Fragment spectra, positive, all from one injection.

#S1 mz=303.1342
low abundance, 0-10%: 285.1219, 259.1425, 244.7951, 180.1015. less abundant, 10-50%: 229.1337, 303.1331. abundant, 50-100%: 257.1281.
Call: C16H19N2O4+; most likely C16H18N2O4 as [M+H]+. No structure assigned. Estimated probability 0.92. Retention time: 3.4 min.
Chance of each structure for C16H18N2O4 [M+H]+: 0.10 C=CC1=C(C)C(=CC2=C(C)C(CCC(=O)O)C(=O)N2)NC1=O | 0.07 CCC1=C(C)C(=O)NC1=CC1=NC(=O)C(CCC(=O)O)=C1C (in silico) | 0.83 something else
Fragment ions: 303.1331: C16H19N2O4+ (precursor) | 257.1281: C15H17N2O2+ (CH2O2 lost) | 229.1337: C14H17N2O+ (C2H2O3 lost) | 180.1015: C10H14NO2+ (C6H5NO2 lost)

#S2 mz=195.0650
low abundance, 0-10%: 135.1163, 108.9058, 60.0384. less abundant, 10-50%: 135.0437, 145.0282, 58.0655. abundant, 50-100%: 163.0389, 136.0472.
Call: C10H11O4+; most likely C10H10O4 as [M+H]+. No structure assigned. Estimated probability 0.95. Retention time: 3.4 min.
Chance of each structure for C10H10O4 [M+H]+: 0.30 Methyl 2,5-dihydroxycinnamate, COC(=O)C=Cc1cc(O)ccc1O | 0.10 Methyl caffeate, COC(=O)C=Cc1ccc(O)c(O)c1 | 0.07 Dimethyl phthalate, COC(=O)c1ccccc1C(=O)OC | 0.53 something else
Fragment ions: 163.0389: C9H7O3+ (CH4O lost) | 145.0282: C9H5O2+ (CH6O2 lost) | 135.0437: C8H7O2+ (C2H4O2 lost)

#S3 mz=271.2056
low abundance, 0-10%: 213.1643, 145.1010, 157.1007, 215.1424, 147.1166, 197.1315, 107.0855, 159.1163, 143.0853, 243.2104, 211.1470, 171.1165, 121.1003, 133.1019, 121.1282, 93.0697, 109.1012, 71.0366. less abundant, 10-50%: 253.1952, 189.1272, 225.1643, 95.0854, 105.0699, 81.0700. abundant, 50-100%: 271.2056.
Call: Composition C19H27O+; not identified further. Class: Steroids and steroid derivatives. Estimated probability 1.00. Retention time: 3.4 min.
Fragment ions: 271.2056: C19H27O+ (precursor) | 253.1952: C19H25+ (H2O lost) | 243.2104: C18H27+ (CO lost) | 225.1643: C17H21+ (C2H6O lost) | 215.1424: C15H19O+ (C4H8 lost) | 213.1643: C16H21+ (C3H6O lost) | 197.1315: C15H17+ (C4H10O lost) | 189.1272: C13H17O+ (C6H10 lost) | 171.1165: C13H15+ (C6H12O lost) | 159.1163: C12H15+ (C7H12O lost) | 157.1007: C12H13+ (C7H14O lost) | 147.1166: C11H15+ (C8H12O lost) | 145.1010: C11H13+ (C8H14O lost) | 143.0853: C11H11+ (C8H16O lost) | 133.1019: C10H13+ (C9H14O lost) | 121.1003: C9H13+ (C10H14O lost) | 109.1012: C8H13+ (C11H14O lost) | 107.0855: C8H11+ (C11H16O lost) | 105.0699: C8H9+ (C11H18O lost) | 95.0854: C7H11+ (C12H16O lost) | 93.0697: C7H9+ (C12H18O lost) | 81.0700: C6H9+ (C13H18O lost)

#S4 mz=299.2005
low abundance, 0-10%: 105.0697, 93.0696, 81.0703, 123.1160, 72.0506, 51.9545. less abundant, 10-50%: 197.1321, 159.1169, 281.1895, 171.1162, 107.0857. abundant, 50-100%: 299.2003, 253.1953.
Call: Composition C20H27O2+; not identified further. Class: Prenol lipids. Estimated probability 1.00. Retention time: 3.4 min.
Fragment ions: 299.2003: C20H27O2+ (precursor) | 281.1895: C20H25O+ (H2O lost) | 253.1953: C19H25+ (CH2O2 lost) | 197.1321: C15H17+ (C5H10O2 lost) | 171.1162: C13H15+ (C7H12O2 lost) | 159.1169: C12H15+ (C8H12O2 lost) | 123.1160: C9H15+ (C11H12O2 lost) | 107.0857: C8H11+ (C12H16O2 lost) | 105.0697: C8H9+ (C12H18O2 lost) | 93.0696: C7H9+ | 81.0703: C6H9+

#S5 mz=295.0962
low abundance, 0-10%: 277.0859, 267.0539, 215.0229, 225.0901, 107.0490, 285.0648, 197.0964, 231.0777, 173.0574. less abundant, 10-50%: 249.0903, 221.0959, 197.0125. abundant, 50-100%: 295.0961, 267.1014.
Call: Composition C18H15O4+; not identified further. Estimated probability 1.00. Retention time: 3.5 min.
Fragment ions: 295.0961: C18H15O4+ (precursor) | 277.0859: C18H13O3+ (H2O lost) | 267.1014: C17H15O3+ (CO lost) | 249.0903: C17H13O2+ (CH2O2 lost) | 225.0901: C15H13O2+ (C3H2O2 lost) | 221.0959: C16H13O+ (C2H2O3 lost) | 197.0964: C14H13O+ (C4H2O3 lost) | 107.0490: C7H7O+ (C11H8O3 lost)

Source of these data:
Source given for the study: environmental samples
Acquired on: Q Exactive
Preparation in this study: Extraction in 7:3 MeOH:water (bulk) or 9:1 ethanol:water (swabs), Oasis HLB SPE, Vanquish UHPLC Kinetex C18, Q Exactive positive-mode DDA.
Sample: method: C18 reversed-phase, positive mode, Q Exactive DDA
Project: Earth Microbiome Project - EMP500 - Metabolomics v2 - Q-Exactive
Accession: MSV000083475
